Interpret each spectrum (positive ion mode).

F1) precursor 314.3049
242.2832 : 0.03
268.2997 : 0.02
286.3097 : 0.81 C18H40NO+ (loss of CO)
296.2940 : 0.34 C19H38NO+ (loss of H2O)
314.3049 : 1.00 precursor
ID: Likely formula C19H39NO2 ([M+H]+, ion C19H40NO2+). (p = 0.82). It comes off at 26.9 min.

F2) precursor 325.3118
95.0855 : 0.29 C7H11+
97.1011 : 0.21 C7H13+
99.0804 : 0.10 C6H11O+
107.0854 : 0.09 C8H11+
109.1011 : 0.37 C8H13+
111.0803 : 0.14 C7H11O+
111.1167 : 0.19 C8H15+
113.0960 : 0.05 C7H13O+
115.0752 : 0.06 C6H11O2+
121.1010 : 0.16 C9H13+
123.1166 : 0.46 C9H15+
125.0959 : 0.07 C8H13O+
125.1323 : 0.10 C9H17+
129.0908 : 0.27 C7H13O2+ (loss of C14H28)
135.0803 : 0.05
135.1166 : 0.11 C10H15+ (loss of C11H26O2)
137.1322 : 0.24 C10H17+ (loss of C11H24O2)
139.1115 : 0.12 C9H15O+ (loss of C12H26O)
149.1322 : 0.13 C11H17+ (loss of C10H24O2)
151.1479 : 0.12 C11H19+ (loss of C10H22O2)
153.1271 : 0.07 C10H17O+ (loss of C11H24O)
157.1221 : 0.18 C9H17O2+ (loss of C12H24)
163.1478 : 0.13 C12H19+ (loss of C9H22O2)
165.1634 : 0.09 C12H21+ (loss of C9H20O2)
167.1429 : 0.04 C11H19O+ (loss of C10H22O)
171.1376 : 0.08 C10H19O2+ (loss of C11H22)
177.1635 : 0.07 C13H21+ (loss of C8H20O2)
181.1585 : 0.07 C12H21O+ (loss of C9H20O)
191.1792 : 0.06
205.1947 : 0.05
241.2160 : 0.05 C15H29O2+ (loss of C6H12)
249.2571 : 0.06 C18H33+ (loss of C3H8O2)
269.1526 : 0.13
289.2884 : 0.08 C21H37+ (loss of 2 H2O)
307.2985 : 0.17 C21H39O+ (loss of H2O)
325.3071 : 1.00 precursor
ID: Likely formula C21H40O2 ([M+H]+, ion C21H41O2+). (p = 0.91). It comes off at 27.8 min.

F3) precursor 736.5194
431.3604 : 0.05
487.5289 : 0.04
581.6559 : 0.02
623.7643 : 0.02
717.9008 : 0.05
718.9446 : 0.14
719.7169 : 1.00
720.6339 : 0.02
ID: Unknown. It comes off at 26.9 min.

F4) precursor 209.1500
91.0542 : 0.01 C7H7+ (loss of C6H14O2)
93.0698 : 0.03 C7H9+ (loss of C6H12O2)
95.0855 : 0.12 C7H11+ (loss of C6H10O2)
97.0648 : 0.02 C6H9O+ (loss of C7H12O)
105.0698 : 0.01 C8H9+ (loss of C5H12O2)
107.0855 : 0.06 C8H11+ (loss of C5H10O2)
109.0646 : 0.01 C7H9O+ (loss of C6H12O)
109.1011 : 0.04 C8H13+ (loss of C5H8O2)
111.0804 : 0.02 C7H11O+ (loss of C6H10O)
117.0699 : 0.01
119.0856 : 0.01 C9H11+ (loss of C4H10O2)
121.0645 : 0.01 C8H9O+ (loss of C5H12O)
121.1011 : 0.02 C9H13+ (loss of C4H8O2)
123.0803 : 0.01 C8H11O+ (loss of C5H10O)
125.0958 : 0.01 C8H13O+ (loss of C5H8O)
127.0749 : 0.01 C7H11O2+ (loss of C6H10)
131.0853 : 0.03 C10H11+ (loss of C3H10O2)
133.1010 : 0.02 C10H13+ (loss of C3H8O2)
135.0801 : 0.02 C9H11O+ (loss of C4H10O)
135.1167 : 0.01 C10H15+ (loss of C3H6O2)
145.1011 : 0.01 C11H13+ (loss of C2H8O2)
147.1167 : 0.03 C11H15+ (loss of C2H6O2)
149.0237 : 0.01
149.0958 : 0.01 C10H13O+ (loss of C3H8O)
149.1323 : 0.07 C11H17+ (loss of C2H4O2)
152.1068 : 0.02
153.0908 : 0.01 C9H13O2+ (loss of C4H8)
163.1479 : 0.06 C12H19+ (loss of CH2O2)
165.1269 : 0.01 C11H17O+ (loss of C2H4O)
166.1226 : 0.01
167.1069 : 0.01 C10H15O2+ (loss of C3H6)
173.1322 : 0.13 C13H17+ (loss of 2 H2O)
191.1428 : 0.13 C13H19O+ (loss of H2O)
191.1796 : 0.01
192.1468 : 0.01
209.1531 : 1.00 precursor
ID: Ion formula C13H21O2+; adduct and structure open. (p = 0.92). It comes off at 27.6 min.

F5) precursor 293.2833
95.0854 : 0.21 C7H11+ (loss of C13H26O)
97.0647 : 0.16 C6H9O+ (loss of C14H28)
97.1011 : 0.20 C7H13+ (loss of C13H24O)
98.0964 : 0.03
107.0854 : 0.13 C8H11+ (loss of C12H26O)
109.1011 : 0.35 C8H13+ (loss of C12H24O)
111.0803 : 0.11 C7H11O+ (loss of C13H26)
111.1167 : 0.13 C8H15+ (loss of C12H22O)
113.0957 : 0.02 C7H13O+ (loss of C13H24)
121.1010 : 0.17 C9H13+ (loss of C11H24O)
123.1167 : 0.31 C9H15+ (loss of C11H22O)
124.1117 : 0.04
125.0958 : 0.24 C8H13O+ (loss of C12H24)
125.1325 : 0.03 C9H17+ (loss of C11H20O)
135.1166 : 0.10 C10H15+ (loss of C10H22O)
137.1323 : 0.13 C10H17+ (loss of C10H20O)
138.1273 : 0.06
139.1115 : 0.11 C9H15O+ (loss of C11H22)
149.1321 : 0.14 C11H17+ (loss of C9H20O)
151.1478 : 0.09 C11H19+ (loss of C9H18O)
153.1288 : 0.05
153.1378 : 0.06
163.1477 : 0.07 C12H19+ (loss of C8H18O)
164.1429 : 0.06
165.1634 : 0.04 C12H21+ (loss of C8H16O)
167.1427 : 0.13 C11H19O+ (loss of C9H18)
177.1635 : 0.05 C13H21+ (loss of C7H16O)
178.1583 : 0.03
179.1790 : 0.03 C13H23+ (loss of C7H14O)
181.1590 : 0.05 C12H21O+ (loss of C8H16)
191.1790 : 0.12 C14H23+ (loss of C6H14O)
195.1732 : 0.03 C13H23O+ (loss of C7H14)
205.1946 : 0.03 C15H25+ (loss of C5H12O)
209.1898 : 0.03 C14H25O+ (loss of C6H12)
275.2729 : 0.09 C20H35+ (loss of H2O)
293.2823 : 1.00 precursor
ID: Ion formula C20H37O+; adduct and structure open. (p = 1.00). It comes off at 27.9 min.

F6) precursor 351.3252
93.0697 : 0.06 C7H9+
95.0854 : 0.51 C7H11+
97.0647 : 0.07 C6H9O+
97.1011 : 0.27 C7H13+
99.0803 : 0.09 C6H11O+
107.0853 : 0.14 C8H11+
109.1010 : 1.00 C8H13+
111.1167 : 0.25 C8H15+
113.0959 : 0.06 C7H13O+
121.0282 : 0.11
121.1011 : 0.22 C9H13+
123.0805 : 0.09 C8H11O+
123.1166 : 0.87 C9H15+
125.0958 : 0.13 C8H13O+
127.1113 : 0.08 C8H15O+
135.0800 : 0.12 C9H11O+
135.1167 : 0.13 C10H15+
137.0957 : 0.12 C9H13O+
137.1322 : 0.30 C10H17+
139.1115 : 0.08 C9H15O+
149.0594 : 0.06
149.1321 : 0.15 C11H17+
151.1109 : 0.06 C10H15O+
151.1478 : 0.27 C11H19+
163.1482 : 0.09 C12H19+ (loss of C11H24O2)
165.1272 : 0.10 C11H17O+ (loss of C12H26O)
165.1635 : 0.11 C12H21+ (loss of C11H22O2)
179.1431 : 0.07 C12H19O+ (loss of C11H24O)
179.1788 : 0.05 C13H23+ (loss of C10H20O2)
191.1792 : 0.08 C14H23+ (loss of C9H20O2)
239.1973 : 0.05
293.2834 : 0.74 C20H37O+ (loss of C3H6O)
309.3146 : 0.84 C21H41O+ (loss of C2H2O)
332.2918 : 0.06
333.2715 : 0.05
333.3267 : 0.16
ID: Ion formula C23H43O2+; adduct and structure open. (p = 0.99). It comes off at 26.6 min.

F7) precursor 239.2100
95.0854 : 0.02
98.0963 : 0.11 C6H12N+ (loss of C8H15NO)
116.9679 : 0.02
123.1162 : 0.01
124.1118 : 0.12 C8H14N+ (loss of C6H13NO)
125.0958 : 0.12 C8H13O+ (loss of C6H14N2)
126.1274 : 0.06 C8H16N+ (loss of C6H11NO)
127.1307 : 0.04
137.1321 : 0.02
138.1273 : 0.11 C9H16N+ (loss of C5H11NO)
139.1113 : 0.15 C9H15O+ (loss of C5H12N2)
139.1227 : 0.04 C8H15N2+ (loss of C6H12O)
140.1259 : 0.03
140.1427 : 0.02
156.1378 : 0.02
164.1430 : 0.13 C11H18N+ (loss of C3H9NO)
165.1269 : 0.03 C11H17O+ (loss of C3H10N2)
178.1586 : 0.05 C12H20N+ (loss of C2H7NO)
179.1440 : 0.02
182.1534 : 0.66 C11H20NO+ (loss of C3H7N)
196.1690 : 0.20 C12H22NO+ (loss of C2H5N)
221.2009 : 0.11 C14H25N2+ (loss of H2O)
222.1846 : 0.22 C14H24NO+ (loss of NH3)
239.2112 : 1.00 precursor
ID: Ion formula C14H27N2O+; adduct and structure open. (p = 0.95). It comes off at 27.0 min.

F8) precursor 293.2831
95.0855 : 0.13 C7H11+ (loss of C13H26O)
97.0647 : 0.05 C6H9O+ (loss of C14H28)
97.1011 : 0.08 C7H13+ (loss of C13H24O)
107.0854 : 0.07 C8H11+ (loss of C12H26O)
109.1010 : 0.17 C8H13+ (loss of C12H24O)
111.0803 : 0.04 C7H11O+ (loss of C13H26)
111.1168 : 0.07 C8H15+ (loss of C12H22O)
121.1010 : 0.06 C9H13+ (loss of C11H24O)
123.1166 : 0.13 C9H15+ (loss of C11H22O)
124.1118 : 0.04
125.0593 : 0.03
125.0958 : 0.08 C8H13O+ (loss of C12H24)
135.1166 : 0.05 C10H15+ (loss of C10H22O)
137.1322 : 0.06 C10H17+ (loss of C10H20O)
138.1276 : 0.06
139.1115 : 0.05 C9H15O+ (loss of C11H22)
149.1321 : 0.07 C11H17+ (loss of C9H20O)
151.1477 : 0.05 C11H19+ (loss of C9H18O)
153.1381 : 0.04
163.1481 : 0.04 C12H19+ (loss of C8H18O)
164.1431 : 0.07
165.1635 : 0.05 C12H21+ (loss of C8H16O)
167.1429 : 0.10 C11H19O+ (loss of C9H18)
177.1638 : 0.03 C13H21+ (loss of C7H16O)
178.1585 : 0.03
181.1589 : 0.05 C12H21O+ (loss of C8H16)
191.1792 : 0.06 C14H23+ (loss of C6H14O)
195.1738 : 0.03 C13H23O+ (loss of C7H14)
197.1901 : 0.02 C13H25O+ (loss of C7H12)
205.1950 : 0.02 C15H25+ (loss of C5H12O)
209.1895 : 0.05 C14H25O+ (loss of C6H12)
223.2052 : 0.03 C15H27O+ (loss of C5H10)
236.2122 : 0.05
250.2273 : 0.02
275.2729 : 0.07 C20H35+ (loss of H2O)
293.2825 : 1.00 precursor
ID: Ion formula C20H37O+; adduct and structure open. (p = 1.00). It comes off at 26.8 min.

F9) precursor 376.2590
149.0595 : 0.01 C9H9O2+
193.0849 : 0.01 C11H13O3+ (loss of C10H21N3)
292.2011 : 0.01 C16H26N3O2+ (loss of C5H8O)
293.1855 : 0.03 C16H25N2O3+ (loss of C5H9N)
302.1855 : 0.03 C17H24N3O2+ (loss of C4H10O)
358.2500 : 0.02 C21H32N3O2+ (loss of H2O)
376.2588 : 1.00 precursor
ID: Likely formula C21H33N3O3 ([M+H]+, ion C21H34N3O3+). (p = 0.87). It comes off at 27.3 min.
Ranked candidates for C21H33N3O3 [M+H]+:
  CC(C)(C)C(=O)Nc1cc(NC(=O)C(C)(C)C)cc(NC(=O)C(C)(C)C)c1: 51%
  CCC1C=CCCC2(CC3CCC4CC5(NC(=N2)N34)OC(C)CCC5O)O1: 4%
  not listed: 45%

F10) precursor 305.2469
95.0854 : 0.02
97.1010 : 0.03 C7H13+
107.0489 : 0.02 C7H7O+ (loss of C13H26O)
109.1010 : 0.04 C8H13+ (loss of C12H20O2)
119.0488 : 0.02
123.0439 : 0.01
123.1165 : 0.01
133.0646 : 0.02 C9H9O+ (loss of C11H24O)
135.0801 : 0.24 C9H11O+ (loss of C11H22O)
137.0594 : 0.01
139.1478 : 0.03 C10H19+ (loss of C10H14O2)
147.0801 : 0.06 C10H11O+ (loss of C10H22O)
149.0593 : 0.01
149.0958 : 0.06 C10H13O+ (loss of C10H20O)
151.0751 : 0.23 C9H11O2+ (loss of C11H22)
161.0959 : 0.04 C11H13O+ (loss of C9H20O)
163.1115 : 0.02 C11H15O+ (loss of C9H18O)
165.0907 : 0.18 C10H13O2+ (loss of C10H20)
165.1633 : 0.03 C12H21+ (loss of C8H12O2)
175.1114 : 0.45 C12H15O+ (loss of C8H18O)
177.1271 : 0.03 C12H17O+ (loss of C8H16O)
179.1066 : 0.02 C11H15O2+ (loss of C9H18)
189.1269 : 0.03 C13H17O+ (loss of C7H16O)
193.1225 : 0.01
203.1425 : 0.08 C14H19O+ (loss of C6H14O)
217.1585 : 0.02
221.1530 : 0.01
231.1744 : 0.01
249.0670 : 0.02
287.2366 : 0.03 C20H31O+ (loss of H2O)
305.2466 : 1.00 precursor
ID: Ion formula C20H33O2+; adduct and structure open. (p = 1.00). It comes off at 27.7 min.

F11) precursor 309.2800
95.0854 : 0.14 C7H11+
97.1010 : 0.09 C7H13+
109.1010 : 0.20 C8H13+
111.1167 : 0.10 C8H15+ (loss of C12H22O2)
113.0595 : 0.05 C6H9O2+ (loss of C14H28)
123.1166 : 0.17 C9H15+ (loss of C11H22O2)
125.1321 : 0.03 C9H17+ (loss of C11H20O2)
127.0748 : 0.03 C7H11O2+ (loss of C13H26)
137.0958 : 0.03 C9H13O+ (loss of C11H24O)
137.1321 : 0.16 C10H17+ (loss of C10H20O2)
141.0907 : 0.10 C8H13O2+ (loss of C12H24)
151.1113 : 0.03 C10H15O+ (loss of C10H22O)
151.1477 : 0.09 C11H19+ (loss of C9H18O2)
155.1063 : 0.07 C9H15O2+ (loss of C11H22)
165.1270 : 0.08 C11H17O+ (loss of C9H20O)
165.1635 : 0.10 C12H21+ (loss of C8H16O2)
169.1219 : 0.04 C10H17O2+ (loss of C10H20)
179.1427 : 0.06 C12H19O+ (loss of C8H18O)
179.1790 : 0.07 C13H23+ (loss of C7H14O2)
183.1374 : 0.08 C11H19O2+ (loss of C9H18)
189.1635 : 0.03
193.1579 : 0.03 C13H21O+ (loss of C7H16O)
193.1944 : 0.04 C14H25+ (loss of C6H12O2)
197.1531 : 0.03 C12H21O2+ (loss of C8H16)
207.1741 : 0.06 C14H23O+ (loss of C6H14O)
207.2102 : 0.03 C15H27+ (loss of C5H10O2)
211.1689 : 0.03 C13H23O2+ (loss of C7H14)
221.1898 : 0.05 C15H25O+ (loss of C5H12O)
225.1847 : 0.05 C14H25O2+ (loss of C6H12)
235.2051 : 0.04 C16H27O+ (loss of C4H10O)
253.2155 : 0.03 C16H29O2+ (loss of C4H8)
263.2725 : 0.06 C19H35+ (loss of CH2O2)
273.2572 : 0.05 C20H33+ (loss of 2 H2O)
291.2676 : 0.21 C20H35O+ (loss of H2O)
291.3036 : 0.03
309.2773 : 1.00 precursor
ID: Ion formula C20H37O2+; adduct and structure open. (p = 1.00). It comes off at 26.6 min.

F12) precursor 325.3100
91.0628 : 0.01
95.0854 : 0.13 C7H11+
97.1010 : 0.11 C7H13+
99.0803 : 0.03 C6H11O+
106.8729 : 0.01
107.0849 : 0.02 C8H11+
109.1009 : 0.13 C8H13+
111.1167 : 0.06 C8H15+
113.0962 : 0.02 C7H13O+
121.1008 : 0.05 C9H13+
123.1165 : 0.12 C9H15+
125.0957 : 0.01 C8H13O+
125.1325 : 0.02 C9H17+
127.1110 : 0.01 C8H15O+ (loss of C13H26O)
135.0800 : 0.01
135.1166 : 0.03 C10H15+ (loss of C11H26O2)
137.1320 : 0.06 C10H17+ (loss of C11H24O2)
139.1126 : 0.02
149.1322 : 0.02 C11H17+ (loss of C10H24O2)
151.1475 : 0.03 C11H19+ (loss of C10H22O2)
163.1482 : 0.04 C12H19+ (loss of C9H22O2)
165.1639 : 0.03 C12H21+ (loss of C9H20O2)
167.1442 : 0.01
177.1642 : 0.02 C13H21+ (loss of C8H20O2)
179.1777 : 0.02
181.1575 : 0.01 C12H21O+ (loss of C9H20O)
193.1944 : 0.01 C14H25+ (loss of C7H16O2)
205.1941 : 0.02
207.2093 : 0.01 C15H27+ (loss of C6H14O2)
219.2114 : 0.01
269.1319 : 0.02
289.2882 : 0.03 C21H37+ (loss of 2 H2O)
292.9535 : 0.01
307.2604 : 0.01
307.2994 : 0.05 C21H39O+ (loss of H2O)
325.3087 : 1.00 precursor
ID: Likely formula C21H40O2 ([M+H]+, ion C21H41O2+). (p = 0.90). It comes off at 26.6 min.

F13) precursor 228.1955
93.0697 : 0.05 C7H9+ (loss of C6H17NO2)
95.0854 : 0.58 C7H11+ (loss of C6H15NO2)
97.0647 : 0.07 C6H9O+ (loss of C7H17NO)
97.1011 : 0.23 C7H13+ (loss of C6H13NO2)
99.0803 : 0.02
105.0696 : 0.03
107.0853 : 0.06 C8H11+ (loss of C5H15NO2)
109.1010 : 0.54 C8H13+ (loss of C5H13NO2)
111.0802 : 0.09 C7H11O+ (loss of C6H15NO)
111.1166 : 0.06 C8H15+ (loss of C5H11NO2)
115.0752 : 0.04 C6H11O2+ (loss of C7H15N)
119.0853 : 0.13 C9H11+ (loss of C4H15NO2)
121.1010 : 0.06 C9H13+ (loss of C4H13NO2)
123.0803 : 0.05 C8H11O+ (loss of C5H15NO)
123.1167 : 0.07 C9H15+ (loss of C4H11NO2)
125.0959 : 0.04
127.0750 : 0.02
129.0907 : 0.06 C7H13O2+ (loss of C6H13N)
133.1010 : 0.17 C10H13+ (loss of C3H13NO2)
135.1164 : 0.08 C10H15+ (loss of C3H11NO2)
137.0957 : 0.10
141.0907 : 0.04
147.1165 : 0.10 C11H15+ (loss of C2H11NO2)
149.1320 : 0.07 C11H17+ (loss of C2H9NO2)
151.1115 : 0.06 C10H15O+ (loss of C3H11NO)
151.1478 : 0.14 C11H19+ (loss of C2H7NO2)
155.1062 : 0.03
165.1633 : 0.04
175.1477 : 1.00 C13H19+ (loss of 2 H2O + NH3)
193.1582 : 0.59 C13H21O+ (loss of H2O + NH3)
210.1848 : 0.57 C13H24NO+ (loss of H2O)
211.1689 : 0.27 C13H23O2+ (loss of NH3)
228.1951 : 0.64 precursor
ID: Ion formula C13H26NO2+; adduct and structure open. (p = 1.00). It comes off at 27.5 min.

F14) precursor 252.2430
98.0963 : 0.05 C6H12N+ (loss of C9H18N2)
113.1072 : 0.02
138.1274 : 0.09 C9H16N+ (loss of C6H14N2)
140.1431 : 1.00 C9H18N+ (loss of C6H12N2)
153.1382 : 0.49 C9H17N2+ (loss of C6H13N)
155.1539 : 0.05 C9H19N2+ (loss of C6H11N)
180.1743 : 0.13 C12H22N+ (loss of C3H8N2)
195.1851 : 0.19 C12H23N2+ (loss of C3H7N)
252.2434 : 0.22 precursor
ID: Likely formula C15H29N3 ([M+H]+, ion C15H30N3+). (p = 0.98). It comes off at 26.6 min.

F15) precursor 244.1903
91.0542 : 0.03
93.0696 : 0.12 C7H9+ (loss of C6H17NO3)
95.0854 : 0.23 C7H11+ (loss of C6H15NO3)
97.0647 : 0.10 C6H9O+ (loss of C7H17NO2)
97.1010 : 0.56 C7H13+ (loss of C6H13NO3)
99.0803 : 0.03
100.0756 : 0.04
107.0853 : 0.24 C8H11+ (loss of C5H15NO3)
109.1009 : 0.06 C8H13+ (loss of C5H13NO3)
111.0803 : 0.16 C7H11O+ (loss of C6H15NO2)
111.1167 : 0.10 C8H15+ (loss of C5H11NO3)
114.0911 : 0.06 C6H12NO+ (loss of C7H14O2)
121.1008 : 0.33 C9H13+ (loss of C4H13NO3)
123.1166 : 0.07 C9H15+ (loss of C4H11NO3)
125.0956 : 0.10 C8H13O+ (loss of C5H13NO2)
128.1055 : 0.03
131.0853 : 0.03
133.1009 : 0.12 C10H13+ (loss of C3H13NO3)
135.1165 : 0.07 C10H15+ (loss of C3H11NO3)
139.1112 : 0.04 C9H15O+ (loss of C4H11NO2)
149.1321 : 0.03
163.1477 : 1.00 C12H19+ (loss of CH7NO3)
167.1432 : 0.03
173.1323 : 0.07 C13H17+ (loss of H9NO3)
181.1581 : 0.55 C12H21O+ (loss of CH5NO2)
191.1423 : 0.03
198.1850 : 0.08 C12H24NO+ (loss of CH2O2)
209.1528 : 0.11 C13H21O2+ (loss of H2O + NH3)
226.1792 : 0.02
227.1637 : 0.08 C13H23O3+ (loss of NH3)
ID: Ion formula C13H26NO3+; adduct and structure open. (p = 1.00). It comes off at 27.7 min.

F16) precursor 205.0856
90.9267 : 0.02
95.0856 : 0.06
97.1011 : 0.04
107.0490 : 0.11 C7H7O+ (loss of C5H6O2)
107.0850 : 0.17 C8H11+ (loss of C4H2O3)
109.1011 : 0.14
119.0846 : 0.03
121.0639 : 0.05 C8H9O+ (loss of C4H4O2)
121.1009 : 0.27 C9H13+ (loss of C3O3)
121.9439 : 0.03
123.1166 : 0.04
130.1223 : 0.05
134.1169 : 0.09
135.0801 : 1.00 C9H11O+ (loss of C3H2O2)
135.1165 : 0.27
136.0837 : 0.04
137.1314 : 0.03
148.1118 : 0.13
149.0593 : 0.19 C9H9O2+ (loss of C3H4O)
149.0956 : 0.13 C10H13O+ (loss of C2O2)
149.1322 : 0.39
159.0797 : 0.07 C11H11O+ (loss of CH2O2)
159.1165 : 0.08
162.1273 : 0.08
163.0120 : 0.04
163.0745 : 0.05 C10H11O2+ (loss of C2H2O)
163.1113 : 0.10
163.1478 : 0.16
177.0543 : 0.08 C10H9O3+ (loss of C2H4)
177.0909 : 0.18 C11H13O2+ (loss of CO)
177.1271 : 0.21
187.1108 : 0.07
187.1468 : 0.06
188.1429 : 0.08
188.1641 : 0.22
205.0871 : 0.43 precursor
ID: Ion formula C12H13O3+; adduct and structure open. (p = 0.94). It comes off at 27.1 min.

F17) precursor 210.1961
96.0806 : 0.05 C6H10N+ (loss of C6H14N2)
98.0962 : 0.18 C6H12N+ (loss of C6H12N2)
113.1070 : 0.11 C6H13N2+ (loss of C6H11N)
138.1273 : 0.42 C9H16N+ (loss of C3H8N2)
148.1121 : 0.04
149.1195 : 0.03
150.0910 : 0.03
153.1382 : 1.00 C9H17N2+ (loss of C3H7N)
164.1064 : 0.03
193.1690 : 0.07 C12H21N2+ (loss of NH3)
210.1958 : 0.22 precursor
ID: Likely formula C12H23N3 ([M+H]+, ion C12H24N3+). (p = 0.85). It comes off at 27.0 min.

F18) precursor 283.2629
93.0691 : 0.03 C7H9+ (loss of C11H26O2)
95.0853 : 0.12 C7H11+ (loss of C11H24O2)
97.0650 : 0.03 C6H9O+ (loss of C12H26O)
97.1009 : 0.11 C7H13+ (loss of C11H22O2)
99.0809 : 0.02 C6H11O+ (loss of C12H24O)
107.0855 : 0.04 C8H11+ (loss of C10H24O2)
109.1009 : 0.08 C8H13+ (loss of C10H22O2)
111.0801 : 0.02 C7H11O+ (loss of C11H24O)
111.1168 : 0.05 C8H15+ (loss of C10H20O2)
113.0954 : 0.02 C7H13O+ (loss of C11H22O)
121.1010 : 0.09 C9H13+ (loss of C9H22O2)
123.1166 : 0.05 C9H15+ (loss of C9H20O2)
125.0957 : 0.03 C8H13O+ (loss of C10H22O)
125.1328 : 0.01 C9H17+ (loss of C9H18O2)
127.1107 : 0.02 C8H15O+ (loss of C10H20O)
129.0901 : 0.02 C7H13O2+ (loss of C11H22)
135.1163 : 0.09 C10H15+ (loss of C8H20O2)
137.1321 : 0.02 C10H17+ (loss of C8H18O2)
139.1114 : 0.05 C9H15O+ (loss of C9H20O)
141.1269 : 0.01 C9H17O+ (loss of C9H18O)
149.1321 : 0.08 C11H17+ (loss of C7H18O2)
153.1270 : 0.06 C10H17O+ (loss of C8H18O)
155.1412 : 0.01
163.1475 : 0.08
166.1735 : 0.01
167.1426 : 0.02 C11H19O+ (loss of C7H16O)
177.1636 : 0.04
181.1581 : 0.03 C12H21O+ (loss of C6H14O)
191.1803 : 0.03
195.1726 : 0.02
209.1886 : 0.02 C14H25O+ (loss of C4H10O)
234.8911 : 0.01
247.2410 : 0.13 C18H31+ (loss of 2 H2O)
265.2524 : 0.08 C18H33O+ (loss of H2O)
266.2533 : 0.01
283.2623 : 1.00 precursor
ID: Likely formula C18H34O2 ([M+H]+, ion C18H35O2+). (p = 0.72). It comes off at 27.5 min.

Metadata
Organism: Homo sapiens
Mass spectrometer: LTQ Orbitrap Velos
Preparation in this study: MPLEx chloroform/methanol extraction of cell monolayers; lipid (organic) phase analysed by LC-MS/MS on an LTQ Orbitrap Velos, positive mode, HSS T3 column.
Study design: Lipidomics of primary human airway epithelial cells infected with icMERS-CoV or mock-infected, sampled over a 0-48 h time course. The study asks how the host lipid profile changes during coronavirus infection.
Sample: treatment: mock infection; material: primary human airway epithelial cells; time: 12 h; method: lipidomics LC-MS/MS positive mode, HSS T3 column, LTQ Orbitrap Velos
Dataset: Primary human airway epithelial cells lipidome response to an icMERS coronavirus MHAE003
Keywords: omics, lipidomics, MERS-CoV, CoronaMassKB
